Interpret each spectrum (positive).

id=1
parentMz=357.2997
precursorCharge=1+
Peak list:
121.1013,100 = C9H13+
69.0704,91 = C5H9+
95.0860,91 = C7H11+
135.1169,79 = C10H15+
81.0703,75 = C6H9+
83.0860,73 = C6H11+
67.0548,58 = C5H7+
109.1016,53 = C8H13+
247.2421,51 = C18H31+ loss of C3H10O4
97.1016,50 = C7H13+
107.0858,46 = C8H11+
93.0703,42 = C7H9+
57.0705,41 = C4H9+
149.1326,40 = C11H17+
265.2529,36 = C18H33O+ loss of C3H8O3
55.0548,30 = C4H7+
97.0652,29 = C6H9O+
71.0862,27 = C5H11+
Annotation: Lipid MG 18:1 (C21H40O4, [M+H]+); chains and positions are not fixed. tR 11.9 min.

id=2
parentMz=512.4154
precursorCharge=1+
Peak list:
89.0601,100 = C4H9O2+
133.0860,45 = C6H13O3+
74.0969,16
177.1121,11 = C8H17O4+
327.1994,7
269.8179,6
Annotation: C26H58NO8+; most likely C26H54O8 as [M+NH4]+. No structure assigned. Class: Organooxygen compounds. tR 12.0 min.
Candidates for C26H54O8 [M+NH4]+, with the chance of each: Dodecylheptaglycol, CCCCCCCCCCCCOCCOCCOCCOCCOCCOCCOCCO, p=30% | CCCCCCCCCCC(C)OCCOCCOCCOCCOCCOCCOCCO (in silico), p=5% | something else, p=65%

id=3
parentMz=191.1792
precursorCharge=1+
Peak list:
191.1794,100 = C14H23+ (precursor)
135.1167,94 = C10H15+ loss of C4H8
121.1013,73 = C9H13+ loss of C5H10
93.0703,66 = C7H9+ loss of C7H14
107.0857,63 = C8H11+ loss of C6H12
95.0859,43 = C7H11+ loss of C7H12
81.0702,42 = C6H9+ loss of C8H14
109.1012,42 = C8H13+ loss of C6H10
149.1324,33 = C11H17+ loss of C3H6
79.0548,28 = C6H7+ loss of C8H16
69.0703,23 = C5H9+ loss of C9H14
67.0547,20 = C5H7+ loss of C9H16
55.0548,18 = C4H7+ loss of C10H16
123.1163,10 = C9H15+ loss of C5H8
57.0702,9 = C4H9+ loss of C10H14
83.0860,9 = C6H11+ loss of C8H12
97.1014,7 = C7H13+ loss of C7H10
79.0591,6
Annotation: The ion is C14H23+. tR 12.0 min.

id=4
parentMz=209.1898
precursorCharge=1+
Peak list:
69.0704,100 = C5H9+ loss of C9H16O
209.1897,59 = C14H25O+ (precursor)
191.1794,57 = C14H23+ loss of H2O
135.1168,47 = C10H15+ loss of C4H10O
95.0858,45 = C7H11+ loss of C7H14O
109.1014,42 = C8H13+ loss of C6H12O
83.0860,40 = C6H11+ loss of C8H14O
81.0704,39 = C6H9+ loss of C8H16O
121.1012,37 = C9H13+ loss of C5H12O
97.1015,35 = C7H13+ loss of C7H12O
55.0549,33 = C4H7+ loss of C10H18O
107.0858,25 = C8H11+ loss of C6H14O
93.0702,23 = C7H9+ loss of C7H16O
67.0548,23 = C5H7+ loss of C9H18O
111.1170,18 = C8H15+ loss of C6H10O
149.1323,17 = C11H17+ loss of C3H8O
57.0706,15 = C4H9+ loss of C10H16O
123.1169,14 = C9H15+ loss of C5H10O
Annotation: The ion is C14H25O+. Class: Fatty Acyls. tR 12.0 min.

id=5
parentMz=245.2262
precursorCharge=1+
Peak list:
245.2261,100 = C18H29+ (precursor)
161.1323,41 = C12H17+ loss of C6H12
133.1013,38 = C10H13+ loss of C8H16
147.1169,36 = C11H15+ loss of C7H14
95.0859,35 = C7H11+ loss of C11H18
121.1013,33 = C9H13+ loss of C9H16
81.0704,33 = C6H9+ loss of C12H20
93.0701,28 = C7H9+ loss of C11H20
175.1480,27 = C13H19+ loss of C5H10
119.0857,25 = C9H11+ loss of C9H18
107.0859,25 = C8H11+ loss of C10H18
163.1479,24 = C12H19+ loss of C6H10
135.1165,21 = C10H15+ loss of C8H14
105.0703,21 = C8H9+ loss of C10H20
149.1327,18 = C11H17+ loss of C7H12
67.0547,18 = C5H7+ loss of C13H22
189.1635,16 = C14H21+ loss of C4H8
91.0545,16 = C7H7+ loss of C11H22
Annotation: The ion is C18H29+. tR 12.2 min.

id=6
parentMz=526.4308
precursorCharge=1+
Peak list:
89.0601,100
133.0859,44
177.1121,13
74.0970,12
154.1231,9 = C9H16NO+
327.2001,8
311.0314,6
90.9869,5
Annotation: C27H60NO8+; most likely C27H56O8 as [M+NH4]+. No structure assigned. Class: Organooxygen compounds. tR 12.3 min.
Candidates for C27H56O8 [M+NH4]+, with the chance of each: CCCCCCCCCCCCCOCCOCCOCCOCCOCCOCCOCCO, p=19% | CCCCCCCCCCCC(C)OCCOCCOCCOCCOCCOCCOCCO (in silico), p=10% | something else, p=71%

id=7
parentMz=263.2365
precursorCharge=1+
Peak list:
95.0858,100 = C7H11+ loss of C11H20O
81.0703,98 = C6H9+ loss of C12H22O
67.0548,67 = C5H7+ loss of C13H24O
109.1013,61 = C8H13+ loss of C10H18O
263.2365,47 = C18H31O+ (precursor)
123.1169,29 = C9H15+ loss of C9H16O
245.2262,18 = C18H29+ loss of H2O
93.0702,17 = C7H9+ loss of C11H22O
121.1012,16 = C9H13+ loss of C9H18O
107.0857,13 = C8H11+ loss of C10H20O
69.0704,13 = C5H9+ loss of C13H22O
83.0860,12 = C6H11+ loss of C12H20O
137.1323,12 = C10H17+ loss of C8H14O
133.1011,11 = C10H13+ loss of C8H18O
79.0547,11 = C6H7+ loss of C12H24O
147.1166,10 = C11H15+ loss of C7H16O
135.1167,10 = C10H15+ loss of C8H16O
149.1323,9 = C11H17+ loss of C7H14O
Annotation: The ion is C18H31O+. Class: Fatty Acyls. tR 12.3 min.

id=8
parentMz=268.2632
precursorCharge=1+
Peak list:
83.0861,100 = C6H11+ loss of C11H23NO
69.0705,93 = C5H9+ loss of C12H25NO
97.1015,83 = C7H13+ loss of C10H21NO
57.0705,55 = C4H9+
268.2625,54 = C17H34NO+ (precursor)
81.0704,38 = C6H9+ loss of C11H25NO
55.0549,36 = C4H7+
233.2268,36 = C17H29+ loss of H2O + NH3
95.0861,34 = C7H11+ loss of C10H23NO
71.0862,32 = C5H11+ loss of C12H23NO
135.1167,32 = C10H15+ loss of C7H19NO
121.1012,31 = C9H13+ loss of C8H21NO
114.0917,31 = C6H12NO+ loss of C11H22
111.1169,29 = C8H15+ loss of C9H19NO
109.1013,28 = C8H13+ loss of C9H21NO
100.0759,27 = C5H10NO+ loss of C12H24
97.0653,26 = C6H9O+ loss of C11H25N
149.1320,22
Annotation: The ion is C17H34NO+. Class: Fatty Acyls. tR 12.3 min.

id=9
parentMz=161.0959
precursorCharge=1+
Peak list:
161.0961,100 = C11H13O+ (precursor)
133.0648,38 = C9H9O+ loss of C2H4
105.0702,23 = C8H9+ loss of C3H4O
133.1016,20 = C10H13+ loss of CO
146.0724,15 = C10H10O+•
119.0854,14 = C9H11+ loss of C2H2O
133.0343,12
151.0451,7
121.0639,6
91.0543,4 = C7H7+ loss of C4H6O
Annotation: The ion is C11H13O+. tR 12.4 min.

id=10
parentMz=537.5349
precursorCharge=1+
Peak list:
256.2631,100 = C16H34NO+
218.0495,16
83.0862,14 = C6H11+
282.2789,12 = C18H36NO+
69.0704,11 = C5H9+
57.0705,11 = C4H9+
97.1015,10 = C7H13+
95.0857,9 = C7H11+
71.0861,7 = C5H11+
81.0702,7 = C6H9+
256.2323,6
111.1167,6 = C8H15+
135.1171,6 = C10H15+
121.1014,6 = C9H13+
88.0760,5 = C4H10NO+
109.1014,5 = C8H13+
107.0860,4 = C8H11+
85.1015,4 = C6H13+
Annotation: The ion is C34H69N2O2+. Class: Fatty Acyls. tR 12.5 min.

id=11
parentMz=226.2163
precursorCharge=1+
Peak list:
69.0704,100 = C5H9+ loss of C9H19NO
83.0860,64 = C6H11+ loss of C8H17NO
226.2162,64 = C14H28NO+ (precursor)
97.1016,57 = C7H13+ loss of C7H15NO
191.1796,50 = C14H23+ loss of H2O + NH3
135.1168,35
57.0705,34 = C4H9+ loss of C10H19NO
95.0859,34 = C7H11+ loss of C7H17NO
111.1172,28 = C8H15+ loss of C6H13NO
209.1897,27 = C14H25O+ loss of NH3
55.0549,27 = C4H7+ loss of C10H21NO
114.0917,26 = C6H12NO+ loss of C8H16
121.1014,25 = C9H13+ loss of C5H15NO
71.0862,24 = C5H11+ loss of C9H17NO
109.1017,22 = C8H13+ loss of C6H15NO
97.0652,20 = C6H9O+ loss of C8H19N
81.0704,20 = C6H9+ loss of C8H19NO
100.0760,18 = C5H10NO+ loss of C9H18
Annotation: The ion is C14H28NO+. Class: Fatty Acyls. tR 12.5 min.

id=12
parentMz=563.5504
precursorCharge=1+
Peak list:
282.2788,100 = C18H36NO+
83.0860,77 = C6H11+
97.1015,72 = C7H13+
69.0704,69 = C5H9+
247.2418,44 = C18H31+
57.0705,43 = C4H9+
95.0859,41 = C7H11+
265.2523,39 = C18H33O+
111.1170,35 = C8H15+
81.0703,34 = C6H9+
135.1168,31 = C10H15+
114.0915,29 = C6H12NO+
71.0860,29 = C5H11+
109.1014,27 = C8H13+
121.1013,27 = C9H13+
149.1324,24 = C11H17+
100.0760,24 = C5H10NO+
97.0652,20 = C6H9O+
Annotation: The ion is C36H71N2O2+. Class: Fatty Acyls. tR 12.5 min.

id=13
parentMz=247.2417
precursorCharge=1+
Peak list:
135.1167,100 = C10H15+ loss of C8H16
247.2417,89 = C18H31+ (precursor)
121.1012,88 = C9H13+ loss of C9H18
93.0702,68 = C7H9+ loss of C11H22
81.0703,65 = C6H9+ loss of C12H22
95.0858,63 = C7H11+ loss of C11H20
107.0857,62 = C8H11+ loss of C10H20
149.1323,58 = C11H17+ loss of C7H14
67.0548,37 = C5H7+ loss of C13H24
109.1013,31 = C8H13+ loss of C10H18
79.0547,31 = C6H7+ loss of C12H24
163.1479,31 = C12H19+ loss of C6H12
69.0704,28 = C5H9+ loss of C13H22
83.0860,21 = C6H11+ loss of C12H20
177.1636,17 = C13H21+ loss of C5H10
191.1792,14 = C14H23+ loss of C4H8
97.1015,13 = C7H13+ loss of C11H18
123.1169,13 = C9H15+ loss of C9H16
Annotation: The ion is C18H31+. tR 12.5 min.

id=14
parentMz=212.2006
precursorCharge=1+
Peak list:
97.1015,100 = C7H13+ loss of C6H13NO
69.0704,100 = C5H9+ loss of C8H17NO
212.2007,90 = C13H26NO+ (precursor)
83.0860,85 = C6H11+ loss of C7H15NO
177.1637,77 = C13H21+ loss of H2O + NH3
95.0858,48 = C7H11+ loss of C6H15NO
57.0705,45 = C4H9+ loss of C9H17NO
55.0549,44 = C4H7+ loss of C9H19NO
121.1013,42
195.1743,41 = C13H23O+ loss of NH3
100.0760,39 = C5H10NO+ loss of C8H16
114.0914,36 = C6H12NO+ loss of C7H14
81.0704,34 = C6H9+ loss of C7H17NO
135.1169,29 = C10H15+ loss of C3H11NO
71.0860,28 = C5H11+ loss of C8H15NO
107.0857,26 = C8H11+ loss of C5H15NO
111.1171,26 = C8H15+ loss of C5H11NO
111.0806,25 = C7H11O+ loss of C6H15N
Annotation: The ion is C13H26NO+. tR 12.6 min.

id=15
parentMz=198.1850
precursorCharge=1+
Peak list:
83.0860,100 = C6H11+ loss of C6H13NO
163.1480,70 = C12H19+ loss of H2O + NH3
198.1854,68 = C12H24NO+ (precursor)
97.1016,61 = C7H13+ loss of C5H11NO
69.0704,53 = C5H9+ loss of C7H15NO
55.0549,37 = C4H7+ loss of C8H17NO
57.0705,33 = C4H9+ loss of C8H15NO
181.1585,31 = C12H21O+ loss of NH3
100.0760,28 = C5H10NO+ loss of C7H14
81.0703,28 = C6H9+ loss of C6H15NO
107.0857,23 = C8H11+ loss of C4H13NO
97.0649,22 = C6H9O+ loss of C6H15N
114.0916,19 = C6H12NO+ loss of C6H12
111.0807,19 = C7H11O+ loss of C5H13N
121.1015,18 = C9H13+ loss of C3H11NO
125.0959,17 = C8H13O+ loss of C4H11N
95.0860,17 = C7H11+ loss of C5H13NO
86.0604,16 = C4H8NO+ loss of C8H16
Annotation: The ion is C12H24NO+. Class: Fatty Acyls. tR 12.6 min.
Candidates for C12H25NO2 [M+H-H2O]+, with the chance of each: 3-hydroxydodecanamide, CCCCCCCCCC(O)CC(N)=O, p=7% | CCCCCCC(O)CCCCC(N)=O (in silico), p=3% | something else, p=90%

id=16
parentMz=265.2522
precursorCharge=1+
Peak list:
69.0704,100 = C5H9+ loss of C13H24O
83.0860,90 = C6H11+ loss of C12H22O
97.1015,74 = C7H13+ loss of C11H20O
95.0859,70 = C7H11+ loss of C11H22O
81.0704,66 = C6H9+ loss of C12H24O
265.2522,56 = C18H33O+ (precursor)
55.0549,43 = C4H7+
109.1014,40 = C8H13+ loss of C10H20O
135.1167,37 = C10H15+ loss of C8H18O
67.0548,34 = C5H7+ loss of C13H26O
121.1012,33 = C9H13+ loss of C9H20O
57.0705,31 = C4H9+
111.1170,29 = C8H15+ loss of C10H18O
247.2417,28 = C18H31+ loss of H2O
93.0703,24 = C7H9+ loss of C11H24O
149.1324,24 = C11H17+ loss of C7H16O
107.0858,21 = C8H11+ loss of C10H22O
71.0861,21 = C5H11+ loss of C13H22O
Annotation: The ion is C18H33O+. Class: Fatty Acyls. tR 12.6 min.

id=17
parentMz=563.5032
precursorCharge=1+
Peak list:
57.0705,100 = C4H9+
95.0860,89 = C7H11+
71.0861,80 = C5H11+
81.0704,74 = C6H9+
69.0705,74 = C5H9+
83.0862,67 = C6H11+
67.0548,55 = C5H7+
109.1016,53 = C8H13+
85.1017,46 = C6H13+
55.0549,43 = C4H7+
563.5027,34 = C36H67O4+ (precursor)
97.1015,30 = C7H13+
121.1015,25 = C9H13+
93.0700,23 = C7H9+
135.1165,19 = C10H15+
111.1172,17 = C8H15+
123.1168,15 = C9H15+
107.0855,12 = C8H11+
Annotation: C36H67O4+; most likely C36H68O5 as [M+H-H2O]+. No structure assigned. Class: Glycerolipids. tR 12.8 min.

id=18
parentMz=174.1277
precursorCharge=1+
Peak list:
174.1276,100 = C12H16N+ (precursor)
132.0808,25 = C9H10N+ loss of C3H6
118.0655,12 = C8H8N+ loss of C4H8
159.1043,7 = C11H13N+•
169.0346,4
144.0808,4 = C10H10N+ loss of C2H6
145.0888,4 = C10H11N+•
106.0659,3
Annotation: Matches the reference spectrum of 2,2,4-Trimethyl-1,2-dihydroquinoline. Formula C12H15N, ion [M+H]+, structure CC1=CC(C)(C)Nc2ccccc21. Class: Organoheterocyclic compounds > Quinolines and derivatives. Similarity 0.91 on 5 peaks. tR 12.9 min.

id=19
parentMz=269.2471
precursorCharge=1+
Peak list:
69.0704,100 = C5H9+
83.0859,97 = C6H11+ loss of C11H22O2
97.1014,70 = C7H13+ loss of C10H20O2
81.0703,62 = C6H9+ loss of C11H24O2
135.1167,61 = C10H15+ loss of C7H18O2
121.1012,57 = C9H13+ loss of C8H20O2
57.0705,55 = C4H9+
95.0858,53 = C7H11+ loss of C10H22O2
219.2104,47 = C16H27+ loss of CH6O2
149.1323,43
107.0857,40 = C8H11+ loss of C9H22O2
55.0548,38 = C4H7+
93.0702,37 = C7H9+ loss of C10H24O2
71.0860,34 = C5H11+ loss of C12H22O2
109.1013,32 = C8H13+ loss of C9H20O2
67.0547,30 = C5H7+
97.0651,29 = C6H9O+ loss of C11H24O
163.1478,24
Annotation: The ion is C17H33O2+. Class: Fatty Acyls. tR 13.2 min.
Candidates for C17H34O3 [M+H-H2O]+, with the chance of each: methyl 7-hydroxyhexadecanoate, CCCCCCCCCC(O)CCCCCC(=O)OC, p=7% | methyl 10-hydroxyhexadecanoate, CCCCCCC(O)CCCCCCCCC(=O)OC, p=7% | methyl 8-hydroxyhexadecanoate, CCCCCCCCC(O)CCCCCCC(=O)OC, p=6% | methyl 6-hydroxyhexadecanoate, CCCCCCCCCCC(O)CCCCC(=O)OC, p=5% | methyl 9-hydroxyhexadecanoate, CCCCCCCC(O)CCCCCCCC(=O)OC, p=3% | something else, p=72%

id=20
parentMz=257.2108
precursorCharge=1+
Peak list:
57.0705,100 = C4H9+
71.0861,57 = C5H11+ loss of C10H18O3
257.2113,46 = C15H29O3+ (precursor)
95.0859,42 = C7H11+ loss of C8H18O3
57.0341,30 = C3H5O+
109.1012,26 = C8H13+ loss of C7H16O3
85.1015,25 = C6H13+ loss of C9H16O3
80.9482,19
81.0701,18 = C6H9+ loss of C9H20O3
83.0861,15 = C6H11+ loss of C9H18O3
183.1743,14 = C12H23O+ loss of C3H6O2
55.0548,11 = C4H7+
201.1851,9 = C12H25O2+ loss of C3H4O
103.0755,8 = C5H11O2+ loss of C10H18O
67.0547,8 = C5H7+ loss of C10H22O3
97.1012,7 = C7H13+ loss of C8H16O3
123.1165,7 = C9H15+ loss of C6H14O3
69.0704,7 = C5H9+ loss of C10H20O3
Annotation: Lipid MG 12:0 (C15H30O4, [M+H-H2O]+), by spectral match. Compound class: monoacylglycerol. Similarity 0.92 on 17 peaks. tR 13.2 min.

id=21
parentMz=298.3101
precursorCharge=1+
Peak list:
298.3104,100 = C19H40NO+ (precursor)
88.0761,16 = C4H10NO+
219.1369,12
57.0705,9 = C4H9+
102.0914,8 = C5H12NO+ loss of C14H28
74.0607,7 = C3H8NO+
71.0861,6 = C5H11+
50.0440,3
62.9234,3
Annotation: C19H40NO+; most likely C19H39NO as [M+H]+. No structure assigned. tR 13.4 min.
Candidates for C19H39NO [M+H]+, with the chance of each: 4-pentadecylmorpholine, CCCCCCCCCCCCCCCN1CCOCC1, p=17% | nonadecanamide, CCCCCCCCCCCCCCCCCCC(N)=O, p=7% | something else, p=76%

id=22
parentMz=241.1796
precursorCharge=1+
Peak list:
101.0600,100 = C5H9O2+ loss of C9H16O
111.0444,42 = C6H7O2+ loss of C8H18O
55.0549,42 = C4H7+ loss of C10H18O3
83.0498,28 = C5H7O+ loss of C9H18O2
71.0861,25 = C5H11+ loss of C9H14O3
57.0705,23 = C4H9+ loss of C10H16O3
129.0545,21 = C6H9O3+ loss of C8H16
59.0497,9 = C3H7O+ loss of C11H18O2
74.0969,7
234.7547,5
89.0907,5
Annotation: The ion is C14H25O3+. tR 13.6 min.
Candidates for C14H26O4 [M+H-H2O]+, with the chance of each: Mono(2-ethylhexyl) adipate, CCCCC(CC)COC(=O)CCCCC(=O)O, p=10% | something else, p=90%

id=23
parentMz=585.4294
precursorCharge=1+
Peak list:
119.0857,100 = C9H11+
145.1011,75 = C11H13+
133.1012,62 = C10H13+
107.0858,60 = C8H11+
93.0703,55 = C7H9+
121.1013,52 = C9H13+
159.1168,51 = C12H15+
105.0702,48 = C8H9+
95.0859,45 = C7H11+
81.0704,44
157.1010,39 = C12H13+
135.1168,37 = C10H15+
175.1475,35 = C13H19+
109.1013,32 = C8H13+
171.1170,32 = C13H15+
143.0853,26 = C11H11+
147.1167,25 = C11H15+
131.0855,24 = C10H11+
Annotation: Level 3: C40H56O3 | [M+H]+ | Antheraxanthin or isomer | CC(C=CC=C(C)C=CC1=C(C)CC(O)CC1(C)C)=CC=CC=C(C)C=CC=C(C)C=CC12OC1(C)CC(O)CC2(C)C. Class: Lipids and lipid-like molecules > Prenol lipids. tR 13.7 min.

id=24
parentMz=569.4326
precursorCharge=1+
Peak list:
119.0856,100 = C9H11+
145.1011,80 = C11H13+
107.0858,67 = C8H11+
93.0703,61 = C7H9+
133.1012,59 = C10H13+
159.1168,55 = C12H15+
95.0859,54 = C7H11+
81.0703,47
157.1011,47 = C12H13+
121.1013,46 = C9H13+
109.1015,46 = C8H13+
105.0701,40 = C8H9+
135.1168,40 = C10H15+
175.1480,39 = C13H19+
131.0855,38 = C10H11+
173.1324,37 = C13H17+
171.1166,36 = C13H15+
197.1323,31 = C15H17+
Annotation: Zeaxanthin, C40H56O2, [M+H]+, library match (level 2). SMILES CC(C=CC=C(C)C=CC1=C(C)CC(O)CC1(C)C)=CC=CC=C(C)C=CC=C(C)C=CC1=C(C)CC(O)CC1(C)C. Belongs to Lipids and lipid-like molecules / Prenol lipids. tR 13.7 min.

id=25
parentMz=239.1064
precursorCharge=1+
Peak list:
224.0831,100 = C15H12O2+•
239.1065,91 = C16H15O2+ (precursor)
197.0960,66 = C14H13O+ loss of C2H2O
211.1114,54 = C15H15O+ loss of CO
221.0959,48 = C16H13O+ loss of H2O
193.1012,37 = C15H13+ loss of CH2O2
196.0880,34 = C14H12O+•
178.0778,23 = C14H10+•
181.0642,15 = C13H9O+ loss of C3H6O
133.0284,15 = C8H5O2+ loss of C8H10
195.0804,14 = C14H11O+ loss of C2H4O
57.0705,13 = C4H9+ loss of C12H6O2
197.0592,10 = C13H9O2+ loss of C3H6
179.0852,10 = C14H11+ loss of C2H4O2
222.1027,10
71.0861,8
169.1017,7 = C13H13+ loss of C3H2O2
210.0672,7
Annotation: The ion is C16H15O2+. tR 13.8 min.

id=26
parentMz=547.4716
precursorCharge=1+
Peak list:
81.0704,100 = C6H9+
69.0704,97 = C5H9+
95.0859,86 = C7H11+
83.0860,72 = C6H11+
67.0548,71 = C5H7+
55.0549,55 = C4H7+
121.1013,51 = C9H13+
97.1015,51 = C7H13+
135.1168,40 = C10H15+
93.0702,36 = C7H9+
109.1015,31 = C8H13+
547.4714,28 = C35H63O4+ (precursor)
57.0705,26 = C4H9+
79.0547,25 = C6H7+
107.0858,22 = C8H11+
123.1169,20 = C9H15+
149.1323,16 = C11H17+
237.2211,13 = C16H29O+
Annotation: The ion is C35H63O4+. Class: Glycerolipids. tR 14.2 min.

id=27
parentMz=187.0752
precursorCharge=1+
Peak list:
187.0753,100 = C12H11O2+ (precursor)
159.0806,42 = C11H11O+ loss of CO
119.0492,26 = C8H7O+ loss of C4H4O
88.0219,16
144.0566,13 = C10H8O+•
131.0854,9 = C10H11+ loss of C2O2
155.0491,7 = C11H7O+ loss of CH4O
143.0491,7 = C10H7O+ loss of C2H4O
91.0548,5 = C7H7+ loss of C5H4O2
141.0666,4
Annotation: The ion is C12H11O2+. tR 14.2 min.

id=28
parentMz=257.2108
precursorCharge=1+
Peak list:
57.0705,100 = C4H9+
71.0861,60 = C5H11+ loss of C10H18O3
257.2110,49 = C15H29O3+ (precursor)
95.0859,41 = C7H11+ loss of C8H18O3
57.0341,39 = C3H5O+
85.1016,31 = C6H13+ loss of C9H16O3
109.1014,26 = C8H13+ loss of C7H16O3
81.0706,18 = C6H9+ loss of C9H20O3
67.0547,16 = C5H7+ loss of C10H22O3
83.0858,14 = C6H11+ loss of C9H18O3
216.8653,13
201.1850,12 = C12H25O2+ loss of C3H4O
55.0550,10 = C4H7+
216.8387,10
183.1744,10 = C12H23O+ loss of C3H6O2
89.0603,7
103.0760,7 = C5H11O2+ loss of C10H18O
69.0704,7 = C5H9+ loss of C10H20O3
Annotation: The ion is C15H29O3+. Class: Glycerolipids. tR 14.2 min.

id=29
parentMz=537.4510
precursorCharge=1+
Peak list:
69.0705,100 = C5H9+
81.0704,83 = C6H9+
83.0860,79 = C6H11+
95.0859,71 = C7H11+
121.1013,55 = C9H13+
97.1016,48 = C7H13+
135.1167,47 = C10H15+
109.1014,43 = C8H13+
67.0548,40 = C5H7+
57.0705,40 = C4H9+
55.0548,37 = C4H7+
107.0860,34 = C8H11+
311.2586,31 = C19H35O3+
93.0703,29 = C7H9+
283.2274,22 = C17H31O3+
111.1172,21 = C8H15+
79.0548,20 = C6H7+
149.1324,20 = C11H17+
Annotation: The ion is C33H61O5+. Class: Glycerolipids. tR 14.3 min.

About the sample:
Source: Synechococcus elongatus
Instrument: Q Exactive HF
Study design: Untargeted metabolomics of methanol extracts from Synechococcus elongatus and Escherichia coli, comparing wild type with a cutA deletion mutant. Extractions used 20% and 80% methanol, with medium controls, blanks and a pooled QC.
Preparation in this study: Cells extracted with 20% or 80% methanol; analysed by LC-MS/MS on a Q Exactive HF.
This injection: strain: PCC 7942; extract: 80% methanol; genotype: cutA knockout
Data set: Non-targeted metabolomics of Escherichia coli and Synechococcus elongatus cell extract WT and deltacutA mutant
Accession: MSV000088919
